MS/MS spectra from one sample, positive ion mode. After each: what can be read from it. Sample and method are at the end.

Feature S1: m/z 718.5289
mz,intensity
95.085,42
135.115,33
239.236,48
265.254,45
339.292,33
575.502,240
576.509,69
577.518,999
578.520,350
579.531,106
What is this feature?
Ion formula C39H77NO8P+; adduct and structure open. Class: Glycerophospholipids. Observed at 735 s.
Assigned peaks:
95.085: C7H11+
239.236: C16H31O+
265.254: C18H33O+
576.509: C33H71NO4P+ loss of C6H6O4
577.518: C37H69O4+ loss of C2H8NO4P

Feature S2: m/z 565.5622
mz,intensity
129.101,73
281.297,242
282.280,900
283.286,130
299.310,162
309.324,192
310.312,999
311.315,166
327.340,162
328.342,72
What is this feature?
Likely formula C36H72N2O2 ([M+H]+, ion C36H73N2O2+). Observed at 732 s.
Assigned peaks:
129.101: C6H13N2O+
281.297: C18H37N2+
282.280: C18H36NO+
309.324: C20H41N2+
310.312: C20H40NO+
327.340: C20H43N2O+
Structure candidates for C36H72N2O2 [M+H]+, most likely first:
0.56 N-[2-(hexadecanoylamino)ethyl]octadecanamide, CCCCCCCCCCCCCCCCCC(=O)NCCNC(=O)CCCCCCCCCCCCCCC
0.44 none of these

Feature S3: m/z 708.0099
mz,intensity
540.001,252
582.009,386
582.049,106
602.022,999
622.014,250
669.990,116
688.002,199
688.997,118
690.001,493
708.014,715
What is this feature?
Ion C17H21F2NO25P+; neutral C17H20F2NO25P, RDBE 8; structure open. Observed at 64 s.
Assigned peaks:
688.002: C17H20FNO25P+ loss of HF
690.001: C17H19F2NO24P+ loss of H2O
708.014: C17H21F2NO25P+ (precursor)

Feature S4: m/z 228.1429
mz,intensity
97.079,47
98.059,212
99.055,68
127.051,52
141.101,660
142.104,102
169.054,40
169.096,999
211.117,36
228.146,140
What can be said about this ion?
Likely formula C9H17N5O2 ([M+H]+, ion C9H18N5O2+). Class: Carboxylic acids and derivatives. Observed at 129 s.
Assigned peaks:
98.059: C5H8NO+ loss of C4H10N4O
99.055: C4H7N2O+ loss of C5H11N3O
127.051: C5H7N2O2+ loss of C4H11N3
228.146: C9H18N5O2+ (precursor)
Structure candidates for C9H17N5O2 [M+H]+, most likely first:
0.15 CC1NC(=O)C(CCCNC(=N)N)NC1=O (in silico)
0.85 none of these

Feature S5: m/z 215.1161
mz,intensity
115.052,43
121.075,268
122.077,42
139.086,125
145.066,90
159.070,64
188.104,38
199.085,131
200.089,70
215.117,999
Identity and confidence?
Likely formula C13H14N2O ([M+H]+, ion C13H15N2O+). Observed at 583 s.
Assigned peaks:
121.075: C7H9N2+ loss of C6H6O
139.086: C7H11N2O+ loss of C6H4
145.066: C10H9O+ loss of C3H6N2
199.085: C12H11N2O+ loss of CH4
215.117: C13H15N2O+ (precursor)

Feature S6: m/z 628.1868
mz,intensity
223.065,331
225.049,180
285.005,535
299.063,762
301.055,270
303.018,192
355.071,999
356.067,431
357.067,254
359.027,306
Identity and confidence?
Ion formula C27H34NO16+; adduct and structure open. Observed at 734 s.
Assigned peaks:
299.063: C9H15O11+
301.055: C12H13O9+
303.018: C7H11O13+
355.071: C8H19O15+
356.067: C7H18NO15+
357.067: C11H17O13+
359.027: C13H11O12+

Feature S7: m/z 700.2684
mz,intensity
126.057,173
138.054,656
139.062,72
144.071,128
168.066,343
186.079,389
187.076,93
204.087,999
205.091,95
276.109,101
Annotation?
Likely formula C27H45N3O18 ([M+H]+, ion C27H46N3O18+). Observed at 384 s.
Assigned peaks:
126.057: C6H8NO2+
138.054: C7H8NO2+
168.066: C8H10NO3+
187.076: C12H11O2+
204.087: C8H14NO5+
276.109: C11H18NO7+
Structure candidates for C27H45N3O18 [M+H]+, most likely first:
0.47 CC(=O)NC1C(O)OC(CO)C(OC2OC(CO)C(OC3OC(CO)C(O)C(O)C3NC(C)=O)C(OC(C)C(=O)O)C2NC(C)=O)C1O
0.53 none of these

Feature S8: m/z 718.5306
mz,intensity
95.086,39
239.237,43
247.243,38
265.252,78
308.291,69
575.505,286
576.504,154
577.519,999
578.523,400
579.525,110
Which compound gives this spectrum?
Likely formula C39H76NO8P ([M+H]+, ion C39H77NO8P+). Class: Glycerophospholipids. Observed at 674 s.
Assigned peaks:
239.237: C16H31O+
265.252: C18H33O+
575.505: C37H67O4+ loss of C2H10NO4P
577.519: C37H69O4+ loss of C2H8NO4P

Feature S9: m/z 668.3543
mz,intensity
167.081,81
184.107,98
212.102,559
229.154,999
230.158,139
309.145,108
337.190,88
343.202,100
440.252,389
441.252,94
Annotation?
Likely formula C30H49N7O10 ([M+H]+, ion C30H50N7O10+). Observed at 528 s.
Assigned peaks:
167.081: C8H11N2O2+
184.107: C8H14N3O2+
229.154: C11H21N2O3+

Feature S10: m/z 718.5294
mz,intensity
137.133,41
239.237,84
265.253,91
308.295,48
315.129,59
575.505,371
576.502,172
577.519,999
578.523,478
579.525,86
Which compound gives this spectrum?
Ion formula C39H77NO8P+; adduct and structure open. Class: Glycerophospholipids. Observed at 648 s.
Assigned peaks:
137.133: C10H17+
239.237: C16H31O+
265.253: C18H33O+
308.295: C20H38NO+
575.505: C37H67O4+ loss of C2H10NO4P
576.502: C36H66NO4+ loss of C3H11O4P
577.519: C37H69O4+ loss of C2H8NO4P

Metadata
Source given for the study: Colostethus panamansis
Mass spectrometer: maXis
Medium: R2A broth
Extract: ethyl acetate
Setting: ventral skin
Title: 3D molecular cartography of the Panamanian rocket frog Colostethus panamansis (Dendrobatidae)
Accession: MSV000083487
